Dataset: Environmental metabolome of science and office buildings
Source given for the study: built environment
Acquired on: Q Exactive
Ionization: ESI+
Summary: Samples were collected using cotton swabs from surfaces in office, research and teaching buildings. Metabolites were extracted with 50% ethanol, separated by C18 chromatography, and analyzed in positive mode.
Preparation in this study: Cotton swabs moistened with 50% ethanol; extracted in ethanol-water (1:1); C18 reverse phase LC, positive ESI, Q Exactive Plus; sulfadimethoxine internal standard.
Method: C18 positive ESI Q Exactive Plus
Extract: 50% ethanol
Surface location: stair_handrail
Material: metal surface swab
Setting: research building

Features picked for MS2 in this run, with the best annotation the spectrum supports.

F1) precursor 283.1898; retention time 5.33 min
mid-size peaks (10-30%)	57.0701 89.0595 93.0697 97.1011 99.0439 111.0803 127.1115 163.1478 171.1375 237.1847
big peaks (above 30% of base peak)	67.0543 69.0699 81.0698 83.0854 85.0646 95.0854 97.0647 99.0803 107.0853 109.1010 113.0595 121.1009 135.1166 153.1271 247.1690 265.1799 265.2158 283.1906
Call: The ion is C16H27O4+.
Peak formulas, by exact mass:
  57.0701 = C4H9+
  67.0543 = C5H7+
  69.0699 = C5H9+
  81.0698 = C6H9+
  83.0854 = C6H11+
  85.0646 = C5H9O+
  93.0697 = C7H9+
  95.0854 = C7H11+
  97.0647 = C6H9O+
  97.1011 = C7H13+
  99.0439 = C5H7O2+
  99.0803 = C6H11O+
  107.0853 = C8H11+
  109.1010 = C8H13+
  111.0803 = C7H11O+
  113.0595 = C6H9O2+
  121.1009 = C9H13+
  127.1115 = C8H15O+
  135.1166 = C10H15+
  153.1271 = C10H17O+
  163.1478 = C12H19+
  171.1375 = C10H19O2+
  237.1847 = C15H25O2+ (loss of CH2O2)
  247.1690 = C16H23O2+ (loss of 2 H2O)
  265.1799 = C16H25O3+ (loss of H2O)
  283.1906 = precursor

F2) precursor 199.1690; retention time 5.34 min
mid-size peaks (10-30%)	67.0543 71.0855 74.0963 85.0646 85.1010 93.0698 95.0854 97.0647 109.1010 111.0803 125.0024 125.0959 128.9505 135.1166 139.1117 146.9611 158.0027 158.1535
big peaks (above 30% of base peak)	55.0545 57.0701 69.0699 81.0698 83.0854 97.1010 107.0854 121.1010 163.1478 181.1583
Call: The ion is C12H23O2+.
Peak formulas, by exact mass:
  55.0545 = C4H7+
  57.0701 = C4H9+
  67.0543 = C5H7+
  69.0699 = C5H9+
  71.0855 = C5H11+
  81.0698 = C6H9+
  83.0854 = C6H11+
  85.0646 = C5H9O+
  85.1010 = C6H13+
  93.0698 = C7H9+
  95.0854 = C7H11+
  97.0647 = C6H9O+
  97.1010 = C7H13+
  107.0854 = C8H11+ (loss of C4H12O2)
  109.1010 = C8H13+ (loss of C4H10O2)
  111.0803 = C7H11O+ (loss of C5H12O)
  121.1010 = C9H13+ (loss of C3H10O2)
  125.0959 = C8H13O+ (loss of C4H10O)
  135.1166 = C10H15+ (loss of C2H8O2)
  139.1117 = C9H15O+ (loss of C3H8O)
  163.1478 = C12H19+ (loss of 2 H2O)
  181.1583 = C12H21O+ (loss of H2O)

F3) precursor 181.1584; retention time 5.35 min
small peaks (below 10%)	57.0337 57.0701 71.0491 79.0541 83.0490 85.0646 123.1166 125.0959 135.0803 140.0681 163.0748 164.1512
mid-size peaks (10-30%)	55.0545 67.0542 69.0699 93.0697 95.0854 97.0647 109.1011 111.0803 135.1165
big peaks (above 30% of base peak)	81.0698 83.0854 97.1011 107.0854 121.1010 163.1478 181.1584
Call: The ion is C12H21O+.
Peak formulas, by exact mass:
  55.0545 = C4H7+
  57.0337 = C3H5O+
  57.0701 = C4H9+
  67.0542 = C5H7+
  69.0699 = C5H9+
  71.0491 = C4H7O+
  79.0541 = C6H7+
  81.0698 = C6H9+
  83.0490 = C5H7O+ (loss of C7H14)
  83.0854 = C6H11+ (loss of C6H10O)
  85.0646 = C5H9O+ (loss of C7H12)
  93.0697 = C7H9+ (loss of C5H12O)
  95.0854 = C7H11+ (loss of C5H10O)
  97.0647 = C6H9O+ (loss of C6H12)
  97.1011 = C7H13+ (loss of C5H8O)
  107.0854 = C8H11+ (loss of C4H10O)
  109.1011 = C8H13+ (loss of C4H8O)
  111.0803 = C7H11O+ (loss of C5H10)
  121.1010 = C9H13+ (loss of C3H8O)
  123.1166 = C9H15+ (loss of C3H6O)
  125.0959 = C8H13O+ (loss of C4H8)
  135.1165 = C10H15+ (loss of C2H6O)
  163.1478 = C12H19+ (loss of H2O)
  181.1584 = precursor

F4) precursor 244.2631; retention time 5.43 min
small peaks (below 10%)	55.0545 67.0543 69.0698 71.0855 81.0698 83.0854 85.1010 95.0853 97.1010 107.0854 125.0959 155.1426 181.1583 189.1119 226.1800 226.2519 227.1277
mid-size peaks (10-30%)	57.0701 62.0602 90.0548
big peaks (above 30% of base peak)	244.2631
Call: C15H34NO+; most likely C15H33NO as [M+H]+. No structure assigned.
Peak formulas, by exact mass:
  57.0701 = C4H9+
  62.0602 = C2H8NO+
  67.0543 = C5H7+
  71.0855 = C5H11+
  81.0698 = C6H9+
  83.0854 = C6H11+
  85.1010 = C6H13+
  95.0853 = C7H11+
  97.1010 = C7H13+
  244.2631 = precursor
Possible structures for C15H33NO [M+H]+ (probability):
  2-(tridecan-2-ylamino)ethanol, CCCCCCCCCCCC(C)NCCO 0.23
  none of these 0.77

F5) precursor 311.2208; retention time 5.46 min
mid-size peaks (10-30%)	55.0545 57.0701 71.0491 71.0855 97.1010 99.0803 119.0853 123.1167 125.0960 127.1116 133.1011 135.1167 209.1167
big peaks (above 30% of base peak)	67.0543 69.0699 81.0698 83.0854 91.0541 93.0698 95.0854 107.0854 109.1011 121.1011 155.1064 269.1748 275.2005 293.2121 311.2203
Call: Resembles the [M+H-H2O]+ spectrum of 8-hydroxy-8-(3-octyloxiran-2-yl)octanoic acid (CCCCCCCCC1OC1C(O)CCCCCCC(=O)O, m/z 297.2424); the precursor differs by +O -H2. Ion formula C18H31O4+. Likely change: CH2 oxidized to a carbonyl. The link is tentative.
Peak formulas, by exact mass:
  55.0545 = C4H7+
  57.0701 = C4H9+
  67.0543 = C5H7+
  69.0699 = C5H9+
  71.0491 = C4H7O+
  71.0855 = C5H11+
  81.0698 = C6H9+
  83.0854 = C6H11+
  93.0698 = C7H9+
  95.0854 = C7H11+
  97.1010 = C7H13+
  99.0803 = C6H11O+
  107.0854 = C8H11+
  109.1011 = C8H13+
  119.0853 = C9H11+
  121.1011 = C9H13+
  123.1167 = C9H15+
  125.0960 = C8H13O+
  135.1167 = C10H15+
  155.1064 = C9H15O2+
  275.2005 = C18H27O2+ (loss of 2 H2O)
  311.2203 = precursor

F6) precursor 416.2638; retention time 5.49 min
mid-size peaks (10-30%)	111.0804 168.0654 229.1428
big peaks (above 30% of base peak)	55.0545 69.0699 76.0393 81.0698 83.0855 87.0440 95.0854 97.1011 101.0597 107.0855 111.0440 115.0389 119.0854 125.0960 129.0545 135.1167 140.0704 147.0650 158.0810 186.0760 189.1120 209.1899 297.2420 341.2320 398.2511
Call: C21H38NO7+; most likely C21H37NO7 as [M+H]+. No structure assigned.
Peak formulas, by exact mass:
  55.0545 = C4H7+
  69.0699 = C5H9+
  76.0393 = C2H6NO2+
  81.0698 = C6H9+
  83.0855 = C6H11+
  87.0440 = C4H7O2+
  95.0854 = C7H11+
  97.1011 = C7H13+
  101.0597 = C5H9O2+
  107.0855 = C8H11+
  111.0440 = C6H7O2+
  111.0804 = C7H11O+
  115.0389 = C5H7O3+
  119.0854 = C9H11+
  125.0960 = C8H13O+
  129.0545 = C6H9O3+
  135.1167 = C10H15+
  140.0704 = C7H10NO2+
  147.0650 = C6H11O4+
  158.0810 = C7H12NO3+
  168.0654 = C8H10NO3+
  186.0760 = C8H12NO4+
  189.1120 = C9H17O4+
  209.1899 = C14H25O+
  229.1428 = C12H21O4+
  297.2420 = C18H33O3+
  341.2320 = C19H33O5+ (loss of C2H5NO2)

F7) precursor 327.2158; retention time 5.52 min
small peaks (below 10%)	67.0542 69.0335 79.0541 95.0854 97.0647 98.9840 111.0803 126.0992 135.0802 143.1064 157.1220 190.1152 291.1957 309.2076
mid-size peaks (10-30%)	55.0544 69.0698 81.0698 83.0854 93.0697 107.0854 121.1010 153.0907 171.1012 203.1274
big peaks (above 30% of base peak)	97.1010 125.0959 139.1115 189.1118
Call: Best ion formula, uncertain: C18H31O5+.
Peak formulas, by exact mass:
  55.0544 = C4H7+
  67.0542 = C5H7+
  69.0335 = C4H5O+
  69.0698 = C5H9+
  79.0541 = C6H7+
  81.0698 = C6H9+
  83.0854 = C6H11+
  93.0697 = C7H9+
  95.0854 = C7H11+
  97.0647 = C6H9O+
  97.1010 = C7H13+
  107.0854 = C8H11+
  111.0803 = C7H11O+
  121.1010 = C9H13+
  125.0959 = C8H13O+
  135.0802 = C9H11O+
  139.1115 = C9H15O+
  143.1064 = C8H15O2+
  153.0907 = C9H13O2+
  157.1220 = C9H17O2+
  171.1012 = C9H15O3+
  189.1118 = C9H17O4+
  203.1274 = C10H19O4+
  291.1957 = C18H27O3+ (loss of 2 H2O)

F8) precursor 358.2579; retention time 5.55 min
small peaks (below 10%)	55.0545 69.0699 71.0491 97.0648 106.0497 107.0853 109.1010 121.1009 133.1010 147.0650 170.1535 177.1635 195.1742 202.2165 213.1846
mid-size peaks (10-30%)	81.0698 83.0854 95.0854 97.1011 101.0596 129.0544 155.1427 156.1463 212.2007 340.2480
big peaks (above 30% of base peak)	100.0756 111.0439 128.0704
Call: The ion is C19H36NO5+.
Peak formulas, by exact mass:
  55.0545 = C4H7+
  69.0699 = C5H9+
  71.0491 = C4H7O+
  81.0698 = C6H9+
  83.0854 = C6H11+
  95.0854 = C7H11+
  97.0648 = C6H9O+
  97.1011 = C7H13+
  101.0596 = C5H9O2+
  107.0853 = C8H11+
  109.1010 = C8H13+
  111.0439 = C6H7O2+
  121.1009 = C9H13+
  129.0544 = C6H9O3+
  133.1010 = C10H13+
  147.0650 = C6H11O4+
  155.1427 = C10H19O+
  170.1535 = C10H20NO+
  177.1635 = C13H21+
  195.1742 = C13H23O+
  202.2165 = C12H28NO+
  212.2007 = C13H26NO+
  213.1846 = C13H25O2+
  340.2480 = C19H34NO4+ (loss of H2O)

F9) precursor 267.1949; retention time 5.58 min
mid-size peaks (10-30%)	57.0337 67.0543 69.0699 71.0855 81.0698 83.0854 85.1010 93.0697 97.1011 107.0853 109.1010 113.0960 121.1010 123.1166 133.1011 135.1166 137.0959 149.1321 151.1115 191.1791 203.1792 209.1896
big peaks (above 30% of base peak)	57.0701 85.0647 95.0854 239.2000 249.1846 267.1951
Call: The ion is C16H27O3+.
Peak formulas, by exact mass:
  57.0337 = C3H5O+
  57.0701 = C4H9+
  67.0543 = C5H7+
  69.0699 = C5H9+
  71.0855 = C5H11+
  81.0698 = C6H9+
  83.0854 = C6H11+
  85.0647 = C5H9O+
  85.1010 = C6H13+
  93.0697 = C7H9+
  95.0854 = C7H11+
  97.1011 = C7H13+
  107.0853 = C8H11+
  109.1010 = C8H13+
  113.0960 = C7H13O+
  121.1010 = C9H13+
  123.1166 = C9H15+
  133.1011 = C10H13+
  135.1166 = C10H15+
  137.0959 = C9H13O+
  149.1321 = C11H17+
  151.1115 = C10H15O+
  191.1791 = C14H23+ (loss of C2H4O3)
  203.1792 = C15H23+ (loss of CH2O2 + H2O)
  209.1896 = C14H25O+ (loss of C2H2O2)
  239.2000 = C15H27O2+ (loss of CO)
  249.1846 = C16H25O2+ (loss of H2O)
  267.1951 = precursor

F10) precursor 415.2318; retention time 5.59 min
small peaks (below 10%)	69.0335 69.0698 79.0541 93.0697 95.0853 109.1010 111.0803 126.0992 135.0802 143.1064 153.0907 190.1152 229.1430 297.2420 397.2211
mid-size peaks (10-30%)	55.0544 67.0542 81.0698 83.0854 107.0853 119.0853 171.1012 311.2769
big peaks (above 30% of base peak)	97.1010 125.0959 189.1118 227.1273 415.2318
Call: The ion is C21H35O8+.
Peak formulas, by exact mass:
  55.0544 = C4H7+
  67.0542 = C5H7+
  69.0335 = C4H5O+
  69.0698 = C5H9+
  79.0541 = C6H7+
  81.0698 = C6H9+
  83.0854 = C6H11+
  93.0697 = C7H9+
  95.0853 = C7H11+
  97.1010 = C7H13+
  107.0853 = C8H11+
  109.1010 = C8H13+
  111.0803 = C7H11O+
  119.0853 = C9H11+
  125.0959 = C8H13O+
  135.0802 = C9H11O+
  143.1064 = C8H15O2+
  153.0907 = C9H13O2+
  171.1012 = C9H15O3+
  189.1118 = C9H17O4+
  227.1273 = C12H19O4+
  229.1430 = C12H21O4+
  297.2420 = C18H33O3+
  397.2211 = C21H33O7+ (loss of H2O)
  415.2318 = precursor

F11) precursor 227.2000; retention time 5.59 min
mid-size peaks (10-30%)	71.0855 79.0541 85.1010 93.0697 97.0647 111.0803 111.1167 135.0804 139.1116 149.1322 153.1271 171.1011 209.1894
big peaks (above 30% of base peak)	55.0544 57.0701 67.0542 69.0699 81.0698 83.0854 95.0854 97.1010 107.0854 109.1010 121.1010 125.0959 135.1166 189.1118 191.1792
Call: The ion is C14H27O2+.
Peak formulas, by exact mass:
  55.0544 = C4H7+
  57.0701 = C4H9+
  67.0542 = C5H7+
  69.0699 = C5H9+
  71.0855 = C5H11+
  79.0541 = C6H7+
  81.0698 = C6H9+
  83.0854 = C6H11+
  85.1010 = C6H13+
  93.0697 = C7H9+
  95.0854 = C7H11+
  97.0647 = C6H9O+
  97.1010 = C7H13+
  107.0854 = C8H11+
  109.1010 = C8H13+
  111.0803 = C7H11O+
  111.1167 = C8H15+
  121.1010 = C9H13+
  125.0959 = C8H13O+
  139.1116 = C9H15O+ (loss of C5H12O)
  149.1322 = C11H17+ (loss of C3H10O2)
  153.1271 = C10H17O+ (loss of C4H10O)
  191.1792 = C14H23+ (loss of 2 H2O)
  209.1894 = C14H25O+ (loss of H2O)

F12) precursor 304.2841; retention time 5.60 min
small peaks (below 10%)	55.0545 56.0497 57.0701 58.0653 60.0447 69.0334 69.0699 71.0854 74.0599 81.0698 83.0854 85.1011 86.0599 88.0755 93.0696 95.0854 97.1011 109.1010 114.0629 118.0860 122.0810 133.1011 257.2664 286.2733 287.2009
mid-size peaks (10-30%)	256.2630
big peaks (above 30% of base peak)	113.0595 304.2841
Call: The ion is C17H38NO3+. Likely class: Organonitrogen compounds.
Peak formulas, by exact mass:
  56.0497 = C3H6N+
  57.0701 = C4H9+
  58.0653 = C3H8N+
  71.0854 = C5H11+
  74.0599 = C3H8NO+
  88.0755 = C4H10NO+
  113.0595 = C6H9O2+
  118.0860 = C5H12NO2+
  122.0810 = C4H12NO3+
  256.2630 = C16H34NO+ (loss of CH4O2)
  286.2733 = C17H36NO2+ (loss of H2O)
  304.2841 = precursor
